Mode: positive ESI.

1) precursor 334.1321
67.055 5 C5H7+
76.022 9 C2H6NS+
93.070 5 C7H9+
99.044 11 C5H7O2+
107.086 21 C8H11+
117.070 9 C9H9+
118.032 10 C4H8NOS+
122.027 100 C3H8NO2S+
132.011 5 C4H6NO2S+
135.080 32 C9H11O+
146.027 12 C5H8NO2S+
153.091 31 C9H13O2+
164.038 85 C5H10NO3S+
165.041 5
184.990 14
214.017 8
228.105 8 C11H18NO2S+
256.064 98 C11H14NO4S+ (C3H10O2 lost)
257.067 20
258.060 7
274.110 26 C12H20NO4S+ (C2H4O2 lost)
316.085 5
-> Ion C14H24NO6S+, likely [M+H]+ of C14H23NO6S; structure open. Likely class: Carboxylic acids and derivatives. Retention 3.2 min.
Structure candidates for C14H23NO6S [M+H]+, most likely first: CC(=O)NC(CSC1CC(=O)OC1CCCCCO)C(=O)O: 0.08 | CCCCC(O)C1OC(=O)CC1SCC(NC(C)=O)C(=O)O (in silico): 0.03 | other: 0.89

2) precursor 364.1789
71.049 7 C4H7O+
81.070 7 C6H9+
93.070 12 C7H9+
99.080 6 C6H11O+
119.086 18 C9H11+
123.080 7 C8H11O+
126.022 100 C2H8NO3S+
133.101 12 C10H13+
137.096 7 C9H13O+
151.112 7 C10H15O+
159.117 7 C12H15+
161.132 28 C12H17+
175.148 15 C13H19+
185.132 16 C14H17+
193.159 35 C13H21O+
203.143 28 C14H19O+
220.064 19 C8H14NO4S+
221.154 69 C14H21O2+
232.065 6 C9H14NO4S+
248.095 13 C10H18NO4S+
276.125 7 C12H22NO4S+ (C4H8O2 lost)
346.168 19 C16H28NO5S+ (H2O lost)
-> Ion C16H30NO6S+, likely [M+H]+ of C16H29NO6S; structure open. Likely class: Fatty Acyls. Retention 2.6 min.
Structure candidates for C16H29NO6S [M+H]+, most likely first: CCCCCC(=O)CCC(=O)CCCCC(=O)NCCS(=O)(=O)O (in silico): 0.15 | CCCCCC(=O)CCCC(=O)CCCC(=O)NCCS(=O)(=O)O (in silico): 0.03 | other: 0.82

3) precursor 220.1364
55.055 11 C4H7+
61.011 18 C2H5S+
61.040 2
67.055 3
69.034 5 C4H5O+
69.070 2
81.070 4
83.086 16 C6H11+
97.101 53 C7H13+
98.104 4
105.034 23
107.085 6 C8H11+
115.058 5 C6H11S+
125.096 87 C8H13O+ (C2H9NOS lost)
126.099 8
143.107 25 C8H15O2+ (C2H7NS lost)
144.110 2
180.065 3
203.110 100 C10H19O2S+ (NH3 lost)
204.113 13
220.137 2 precursor
-> Ion formula C10H22NO2S+; adduct and structure open. Likely class: Lactones. Retention 2.7 min.

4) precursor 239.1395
61.040 3
76.040 3
84.081 2
95.086 5 C7H11+
105.034 17 C7H5O+
123.081 4
130.086 3
134.096 100 C9H12N+
135.100 8
151.123 2
180.066 3
197.129 25 C10H17N2O2+ (C2H2O lost)
198.131 3
217.052 2
239.140 16 precursor
-> Ion C12H19N2O3+, likely [M+H]+ of C12H18N2O3; structure open. Likely class: Carboxylic acids and derivatives. Retention 2.6 min.
Structure candidates for C12H18N2O3 [M+H]+, most likely first: CC(=O)NC(CCCCn1cccc1)C(=O)O (in silico): 0.21 | other: 0.79

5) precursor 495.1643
70.065 3
85.029 2
88.076 6 C4H10NO+
98.096 6 C6H12N+
99.104 4
114.091 2
139.039 5 C7H7O3+
141.018 8 C6H5O4+
149.035 10 C7H5N2O2+
184.990 34 C7H5O4S+
185.993 2
214.017 8 C8H8NO4S+
242.048 21 C10H12NO4S+
243.051 3
256.064 53 C11H14NO4S+
257.067 7
284.094 85 C13H18NO4S+
285.097 14
302.105 100 C13H20NO5S+
303.108 16
-> Ion C19H31N2O11S+, likely [M+NH4]+ of C19H27NO11S; structure open. Retention 2.7 min.
Structure candidates for C19H27NO11S [M+NH4]+, most likely first: CCCN(CCCOC1OC(C(=O)O)C(O)C(O)C1O)S(=O)(=O)c1ccc(C(=O)O)cc1 (in silico): 0.18 | other: 0.82

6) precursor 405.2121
61.040 6
109.101 7 C8H13+
119.054 5
119.085 28 C9H11+
121.101 28 C9H13+
122.966 6
123.117 77 C9H15+
133.101 31 C10H13+
135.117 10 C10H15+
141.018 27 C6H5O4+
148.003 9
174.135 5
175.148 100 C13H19+
176.151 7
193.159 59 C13H21O+
211.169 34 C13H23O2+
229.180 54 C13H25O3+
-> Ion C19H33O9+, likely [M+H]+ of C19H32O9; structure open. Retention 2.6 min.

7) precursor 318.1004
72.081 6 C4H10N+
83.061 2
98.097 4 C6H12N+
121.029 3
139.039 11 C7H7O3+
149.035 20
184.990 60 C7H5O4S+
185.994 4
202.017 3
214.017 16 C8H8NO4S+
228.033 3
256.064 100 C11H14NO4S+ (C2H6O2 lost)
257.067 13
258.044 2
270.079 10 C12H16NO4S+ (CH4O2 lost)
300.089 12 C13H18NO5S+ (H2O lost)
301.092 2
318.100 6 precursor
-> Ion C13H20NO6S+, likely [M+H]+ of C13H19NO6S; structure open. Likely class: Benzene and substituted derivatives. Retention 2.6 min.
Structure candidates for C13H19NO6S [M+H]+, most likely first: CCCN(CC(O)CO)S(=O)(=O)c1ccc(C(=O)O)cc1 (in silico): 0.12 | other: 0.88

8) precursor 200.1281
55.055 42 C4H7+
74.097 13 C4H12N+
76.040 100 C2H6NO2+
83.060 29
83.086 26 C6H11+
90.977 11
95.086 15 C7H11+
97.101 87 C7H13+
119.085 31 C9H11+ (CH7NO3 lost)
125.002 13
125.096 41 C8H13O+ (C2H5NO2 lost)
128.951 33
132.081 13 C9H10N+ (CH8O3 lost)
137.096 37 C9H13O+ (CH5NO2 lost)
146.961 15
158.003 12
158.084 20
158.154 39
158.961 14
159.092 87
169.977 13
200.128 25 precursor
-> Ion formula C10H18NO3+; adduct and structure open. Likely class: Carboxylic acids and derivatives. Retention 2.9 min.

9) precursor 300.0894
56.050 5 C3H6N+
68.050 22 C4H6N+
70.065 4 C4H8N+
86.060 14 C4H8NO+
96.081 8 C6H10N+
115.099 13
121.029 4 C7H5O2+
139.039 19 C7H7O3+
149.035 30
184.990 100 C7H5O4S+
185.993 9
214.017 80 C8H8NO4S+ (C5H10O lost)
215.020 7
228.032 6 C9H10NO4S+ (C4H8O lost)
242.048 51 C10H12NO4S+ (C3H6O lost)
243.051 6
254.048 80 C11H12NO4S+ (C2H6O lost)
255.051 10
256.064 5 C11H14NO4S+ (C2H4O lost)
282.079 28 C13H16NO4S+ (H2O lost)
283.082 4
300.090 11 precursor
-> Ion C13H18NO5S+, likely [M+H]+ of C13H17NO5S; structure open. Likely class: Benzene and substituted derivatives. Retention 3.0 min.
Structure candidates for C13H17NO5S [M+H]+, most likely first: C=CCN(CCCO)S(=O)(=O)c1ccc(C(=O)O)cc1 (in silico): 0.12 | other: 0.88

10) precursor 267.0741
75.101 5
83.061 8 C4H7N2+
88.969 6
90.977 8
91.929 5
98.021 73 C2H5NNaO2+
144.044 78 C9H6NO+
144.993 9
145.048 8
151.112 6
163.003 25
165.055 6 C9H9O3+
170.060 41 C11H8NO+ (C2H4NNaO2 lost)
177.967 10
186.019 12
192.042 40 C11H7NNaO+ (C2H5NO2 lost)
250.143 8
267.075 100 precursor
-> Ion C13H12N2NaO3+, likely [M+Na]+ of C13H12N2O3; structure open. Retention 2.9 min.
Structure candidates for C13H12N2O3 [M+Na]+, most likely first: 2-[3-(1H-indol-2-yl)prop-2-enoylamino]acetic acid, O=C(O)CNC(=O)C=Cc1cc2ccccc2[nH]1: 0.18 | Indolyl-3-acryloylglycine, O=C(O)CNC(=O)C=Cc1c[nH]c2ccccc12: 0.15 | other: 0.67

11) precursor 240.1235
55.055 11 C4H7+
61.040 20
76.040 62 C2H6NO2+
90.977 30
97.101 44 C7H13+
105.033 25 C7H5O+
123.081 7 C8H11O+
125.096 40 C8H13O+
130.974 10
134.060 22 C8H8NO+
160.076 23 C10H10NO+ (C2H8O3 lost)
162.091 55 C10H12NO+ (C2H6O3 lost)
176.980 21
177.128 8
178.086 20 C10H12NO2+ (C2H6O2 lost)
198.149 7
199.996 27
200.128 38
204.102 100 C12H14NO2+ (2 H2O lost)
205.105 8
222.113 73 C12H16NO3+ (H2O lost)
240.124 98 precursor
-> Ion C12H18NO4+, likely [M+H]+ of C12H17NO4; structure open. Retention 2.9 min.

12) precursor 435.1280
85.029 5 C4H5O2+
113.023 3
121.065 23 C8H9O+
131.034 4
137.060 6 C8H9O2+
141.018 4
149.060 100 C9H9O2+
150.063 10
165.055 20 C9H9O3+
213.091 4 C14H13O2+
241.086 5 C15H13O3+
259.096 61 C15H15O4+
260.099 10
385.048 4
388.037 4
-> Ion C21H23O10+, likely [M+H]+ of C21H22O10; structure open. Retention 3.0 min.
Structure candidates for C21H22O10 [M+H]+, most likely first: CC(C(=O)c1ccc(OC2OC(C(=O)O)C(O)C(O)C2O)cc1O)c1ccc(O)cc1: 0.23 | other: 0.77

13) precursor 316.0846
139.039 3
149.035 6
184.990 24 C7H5O4S+
185.993 2
214.017 9 C8H8NO4S+
256.064 100 C11H14NO4S+ (C2H4O2 lost)
257.067 15
-> Ion C13H18NO6S+, likely [M+H]+ of C13H17NO6S; structure open. Retention 3.2 min.
Structure candidates for C13H17NO6S [M+H]+, most likely first: 4-[(2-methoxy-2-oxoethyl)-propylsulfamoyl]benzoic acid, CCCN(CC(=O)OC)S(=O)(=O)c1ccc(C(=O)O)cc1: 0.17 | 4-[2-carboxyethyl(propyl)sulfamoyl]benzoic acid, CCCN(CCC(=O)O)S(=O)(=O)c1ccc(C(=O)O)cc1: 0.12 | other: 0.71

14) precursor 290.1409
61.040 11
71.050 29 C4H7O+
76.022 8 C2H6NS+
77.006 8 C2H5OS+
83.061 7
84.044 2
91.924 2
94.032 12 C2H8NOS+
101.042 3
118.032 12 C4H8NOS+
122.027 100 C3H8NO2S+
127.112 15 C8H15O+
130.050 3
146.027 13 C5H8NO2S+
162.037 4
164.038 66 C5H10NO3S+
165.040 3
219.044 4
-> Ion C13H24NO4S+, likely [M+H]+ of C13H23NO4S; structure open. Likely class: Carboxylic acids and derivatives. Retention 3.2 min.

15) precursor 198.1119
67.055 21 C5H7+
74.097 8 C4H12N+
91.928 2
93.070 7 C7H9+
95.086 100 C7H11+
96.089 4
102.091 3
106.992 2
123.080 38 C8H11O+ (C2H5NO2 lost)
124.085 2
125.002 4
148.018 3
158.003 8
158.154 50
176.013 2
-> Ion formula C10H16NO3+; adduct and structure open. Likely class: Carboxylic acids and derivatives. Retention 2.7 min.

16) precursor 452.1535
61.040 8
85.029 11 C4H5O2+
109.101 3
113.023 8 C5H5O3+
121.065 13 C8H9O+
123.117 5 C9H15+
131.034 6 C5H7O4+
141.018 14 C6H5O4+
149.060 71 C9H9O2+
150.063 7
159.029 8 C6H7O5+
165.055 16 C9H9O3+
177.164 5 C13H21+
178.167 3
179.180 8
197.190 4
199.021 7
235.167 62
236.170 11
259.096 100 C15H15O4+
260.100 16
411.201 19
-> Ion C21H26NO10+, likely [M+NH4]+ of C21H22O10; structure open. Retention 3.1 min.
Structure candidates for C21H22O10 [M+NH4]+, most likely first: CC(C(=O)c1ccc(OC2OC(C(=O)O)C(O)C(O)C2O)cc1O)c1ccc(O)cc1: 0.15 | O=C(CCc1ccccc1O)c1cc(O)ccc1OC1OC(C(=O)O)C(O)C(O)C1O: 0.05 | O=C(CCc1ccccc1O)c1cc(OC2OC(C(=O)O)C(O)C(O)C2O)ccc1O: 0.04 | other: 0.76

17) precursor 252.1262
57.070 35 C4H9+
61.040 5
67.055 4 C5H7+
108.011 2
109.101 10 C8H13+
126.022 100 C2H8NO3S+
127.112 14 C8H15O+
152.007 3
154.842 2
208.046 2
-> Ion C10H22NO4S+, likely [M+H]+ of C10H21NO4S; structure open. Likely class: Fatty Acyls. Retention 2.9 min.

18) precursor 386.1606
61.040 3
119.085 2
133.101 11 C10H13+
148.004 100
175.148 11 C13H19+
209.115 8 C10H18NaO3+
261.146 33 C14H22NaO3+
262.150 4
368.149 9 C16H27NNaO5S+ (H2O lost)
369.151 2
386.160 50 precursor
-> Ion C16H29NNaO6S+, likely [M+Na]+ of C16H29NO6S; structure open. Retention 2.5 min.

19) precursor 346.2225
60.081 19 C3H10N+
70.065 7 C4H8N+
77.006 5
85.029 54 C4H5O2+
94.032 5
109.065 7 C7H9O+
112.076 24 C6H10NO+
121.101 14 C9H13+
122.027 21
130.051 4
139.112 26 C9H15O+
140.071 20 C7H10NO2+
144.102 4 C7H14NO2+
164.038 8
165.091 8 C10H13O2+
185.118 7 C10H17O3+
203.128 51 C10H19O4+
204.132 5
211.025 6
269.137 5
287.148 14 C14H23O6+ (C3H9N lost)
346.223 100 precursor
-> CAR 10:1;O2, C17H31NO6, [M+H]+; acylcarnitine by its class-specific fragments. Retention 2.6 min.

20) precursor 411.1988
163.001 2
177.164 2
199.021 12 C6H8NaO6+
235.167 100 C13H24NaO2+
236.170 13
276.193 3
411.199 12 precursor
-> Ion C19H32NaO8+, likely [M+Na]+ of C19H32O8; structure open. Retention 3.1 min.

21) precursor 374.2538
60.081 9 C3H10N+
69.071 4 C5H9+
71.049 5 C4H7O+
85.029 14 C4H5O2+
88.984 4
93.070 5 C7H9+
97.065 5 C6H9O+
135.117 23 C10H15+
144.102 5 C7H14NO2+
153.127 19 C10H17O+
171.138 8 C10H19O2+
181.180 4
242.301 4
297.168 7 C16H25O5+ (C3H11NO lost)
374.254 100 precursor
-> [M+H]+ of CAR 12:1;O2, C19H35NO6 (rule-based lipid annotation). Retention 2.9 min.

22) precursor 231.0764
128.049 3
146.060 100 C9H8NO+ (C3H3NO2 lost)
147.063 10
169.076 2
174.055 69 C10H8NO2+ (C2H3NO lost)
175.059 9
185.071 86 C11H9N2O+ (CH2O2 lost)
186.074 11
213.066 4
231.076 92 precursor
-> Ion C12H11N2O3+, likely [M+H]+ of C12H10N2O3; structure open. Likely class: Carboxylic acids and derivatives. Retention 2.9 min.
Structure candidates for C12H10N2O3 [M+H]+, most likely first: 2-(quinoline-2-carbonylamino)acetic acid, O=C(O)CNC(=O)c1ccc2ccccc2n1: 0.45 | 2-(isoquinoline-1-carbonylamino)acetic acid, O=C(O)CNC(=O)c1nccc2ccccc12 (in silico): 0.08 | other: 0.47

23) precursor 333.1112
122.027 2
184.991 10 C7H5O4S+
214.018 6 C8H8NO4S+
247.091 3
256.064 100 C11H14NO4S+ (C2H7NO2 lost)
257.066 15
316.086 3
-> Ion C13H21N2O6S+, likely [M+NH4]+ of C13H17NO6S; structure open. Retention 3.2 min.

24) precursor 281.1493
61.040 2
84.081 4
91.927 2
130.086 2
134.096 100 C9H12N+
135.100 12
148.112 53 C10H14N+
149.116 4
175.123 12 C11H15N2+
176.107 48 C11H14NO+
177.110 7
193.133 10 C11H17N2O+ (C3H4O3 lost)
197.129 16 C10H17N2O2+ (C4H4O2 lost)
211.144 16 C11H19N2O2+ (C3H2O2 lost)
221.128 9 C12H17N2O2+ (C2H4O2 lost)
222.132 2
239.139 39 C12H19N2O3+ (C2H2O lost)
240.143 6
253.155 45 C13H21N2O3+ (CO lost)
254.158 6
263.138 3
281.151 13 precursor
-> Ion C14H21N2O4+, likely [M+H]+ of C14H20N2O4; structure open. Likely class: Carboxylic acids and derivatives. Retention 2.8 min.
Structure candidates for C14H20N2O4 [M+H]+, most likely first: CC(=O)NC(CCCCn1c(C)ccc1C=O)C(=O)O (in silico): 0.14 | CC(=O)NC1C=CC(CCC(NC(C)=O)C(=O)O)C=C1: 0.09 | CC(=O)NC(CCCCn1cccc1C(C)=O)C(=O)O (in silico): 0.04 | other: 0.73

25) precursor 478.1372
56.050 2
61.040 3
70.065 4 C4H8N+
95.049 3
98.096 8 C6H12N+
99.104 9
107.049 3
114.091 4
121.028 3
123.044 5 C7H7O2+
139.039 11 C7H7O3+
141.018 2
149.035 22
184.990 47 C7H5O4S+
185.994 3
242.048 29 C10H12NO4S+
243.051 4
243.102 6 C15H15O3+
284.095 100 C13H18NO4S+
285.098 17
302.105 28 C13H20NO5S+
303.108 5
-> Ion C19H28NO11S+, likely [M+H]+ of C19H27NO11S; structure open. Likely class: Organooxygen compounds. Retention 2.7 min.
Structure candidates for C19H27NO11S [M+H]+, most likely first: CCCN(CCCOC1OC(C(=O)O)C(O)C(O)C1O)S(=O)(=O)c1ccc(C(=O)O)cc1 (in silico): 0.20 | CCCN(CCCO)S(=O)(=O)c1ccc(C(=O)OC2OC(C(=O)O)C(O)C(O)C2O)cc1 (in silico): 0.03 | other: 0.77

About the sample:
Organism or sample type: Rattus norvegicus
Mass spectrometer: Q Exactive
Preparation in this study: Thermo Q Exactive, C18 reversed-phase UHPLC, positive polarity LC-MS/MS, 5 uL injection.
This injection: method: C18 RP-UHPLC, Q Exactive, positive mode; material: urine
Keywords: Urine, Plasma, metabolomics
